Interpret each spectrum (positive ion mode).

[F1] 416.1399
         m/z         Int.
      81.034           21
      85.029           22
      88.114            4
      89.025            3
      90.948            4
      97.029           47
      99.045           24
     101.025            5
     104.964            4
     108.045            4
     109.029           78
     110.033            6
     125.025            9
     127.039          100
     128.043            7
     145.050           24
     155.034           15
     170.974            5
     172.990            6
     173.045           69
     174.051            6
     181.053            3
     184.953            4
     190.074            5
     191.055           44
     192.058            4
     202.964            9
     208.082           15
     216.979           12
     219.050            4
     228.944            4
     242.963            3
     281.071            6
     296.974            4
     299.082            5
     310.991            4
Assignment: C14H26NO13+; most likely C14H22O13 as [M+NH4]+. No structure assigned. Class: Organooxygen compounds. Confidence 0.95. Retention time: 33 s.

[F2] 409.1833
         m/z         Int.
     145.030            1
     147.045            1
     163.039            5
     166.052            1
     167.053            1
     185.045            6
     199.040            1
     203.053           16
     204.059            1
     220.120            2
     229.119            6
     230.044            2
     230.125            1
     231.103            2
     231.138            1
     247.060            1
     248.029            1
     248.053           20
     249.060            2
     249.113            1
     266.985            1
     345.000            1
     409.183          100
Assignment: C19H30NaO8+; most likely C19H30O8 as [M+Na]+. No structure assigned. Confidence 0.96. Retention time: 107 s.

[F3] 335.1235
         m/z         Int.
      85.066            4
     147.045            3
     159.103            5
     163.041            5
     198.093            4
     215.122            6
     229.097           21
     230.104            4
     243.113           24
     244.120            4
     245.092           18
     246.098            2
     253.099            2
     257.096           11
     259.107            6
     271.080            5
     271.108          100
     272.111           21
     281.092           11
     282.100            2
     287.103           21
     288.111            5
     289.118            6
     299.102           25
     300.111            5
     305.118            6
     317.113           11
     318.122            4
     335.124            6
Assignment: Ion formula C16H19N2O6+; adduct and structure open. Confidence 0.99. Retention time: 113 s.

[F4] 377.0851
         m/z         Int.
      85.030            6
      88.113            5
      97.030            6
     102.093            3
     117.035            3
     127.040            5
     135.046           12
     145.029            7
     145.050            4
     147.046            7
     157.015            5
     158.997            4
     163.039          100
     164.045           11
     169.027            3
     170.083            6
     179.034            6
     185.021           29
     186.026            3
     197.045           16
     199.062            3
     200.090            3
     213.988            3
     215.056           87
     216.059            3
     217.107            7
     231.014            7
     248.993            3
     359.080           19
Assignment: Level 3: related to the [M+Na]+ ion of Methyl chlorogenate, COC(=O)C1(O)CC(O)C(O)C(OC(=O)C=Cc2ccc(O)c(O)c2)C1, with -CH2 (-14.0157 Da). (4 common, 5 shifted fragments) Ion C16H18NaO9+, neutral C16H18O9. The link is tentative. Retention time: 36 s.

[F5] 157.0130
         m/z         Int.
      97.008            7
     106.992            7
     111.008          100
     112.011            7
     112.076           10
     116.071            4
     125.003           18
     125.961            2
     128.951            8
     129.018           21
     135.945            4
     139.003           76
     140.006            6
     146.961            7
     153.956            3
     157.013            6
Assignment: Ion formula C6H5O5+; adduct and structure open. Confidence 1.00. Retention time: 40 s.
Structure candidates, most likely first: Citric acid, O=C(O)CC(O)(CC(=O)O)C(=O)O as [M+H-2H2O]+ (30%) | 2-(2,5-dioxofuran-3-yl)acetic acid, O=C(O)CC1=CC(=O)OC1=O as [M+H]+ (17%) | 2,6-dioxo-3H-pyran-5-carboxylic acid, O=C1CC=C(C(=O)O)C(=O)O1 as [M+H]+ (9%) | O=C1C=C(C(=O)O)CC(=O)O1 as [M+H]+ (8%) | 2-(3-hydroxy-5-oxofuran-2-ylidene)acetic acid, O=C(O)C=C1OC(=O)C=C1O as [M+H]+ (3%) | none of these (33%)

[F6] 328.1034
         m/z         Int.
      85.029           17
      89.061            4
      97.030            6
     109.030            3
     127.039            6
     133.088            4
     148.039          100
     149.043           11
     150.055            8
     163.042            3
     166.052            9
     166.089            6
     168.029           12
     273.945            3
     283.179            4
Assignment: C14H18NO8+; most likely C14H17NO8 as [M+H]+. No structure assigned. Confidence 0.96. Retention time: 38 s.

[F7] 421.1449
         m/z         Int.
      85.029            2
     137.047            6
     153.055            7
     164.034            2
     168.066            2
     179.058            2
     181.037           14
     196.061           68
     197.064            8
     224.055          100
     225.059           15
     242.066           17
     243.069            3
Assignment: Ion formula C16H25N2O11+; adduct and structure open. Class: Organooxygen compounds. Confidence 1.00. Retention time: 122 s.

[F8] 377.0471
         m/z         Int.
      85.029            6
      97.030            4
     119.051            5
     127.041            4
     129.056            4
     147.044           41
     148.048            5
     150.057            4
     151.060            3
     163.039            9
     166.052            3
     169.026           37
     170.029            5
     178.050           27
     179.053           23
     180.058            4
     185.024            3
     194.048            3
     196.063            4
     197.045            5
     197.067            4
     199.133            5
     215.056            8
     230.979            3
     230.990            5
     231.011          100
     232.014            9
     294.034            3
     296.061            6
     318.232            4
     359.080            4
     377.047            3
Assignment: C15H14NaO10+; most likely C15H14O10 as [M+Na]+. No structure assigned. Confidence 0.98. Retention time: 111 s.
Structure candidates for C15H14O10 [M+Na]+, most likely first: O=C(O)CC(O)(C(=O)O)C(OC(=O)C=Cc1ccc(O)cc1)C(=O)O (44%) | none of these (56%)

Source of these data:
Source: Zea mays
Mass spectrometer: Q-Exactive
Sample: method: Q-Exactive LC-MS/MS; health: infected
Study: 3D-Maize I
Keywords: Maize, Metabolomics, LC-MS/MS
MassIVE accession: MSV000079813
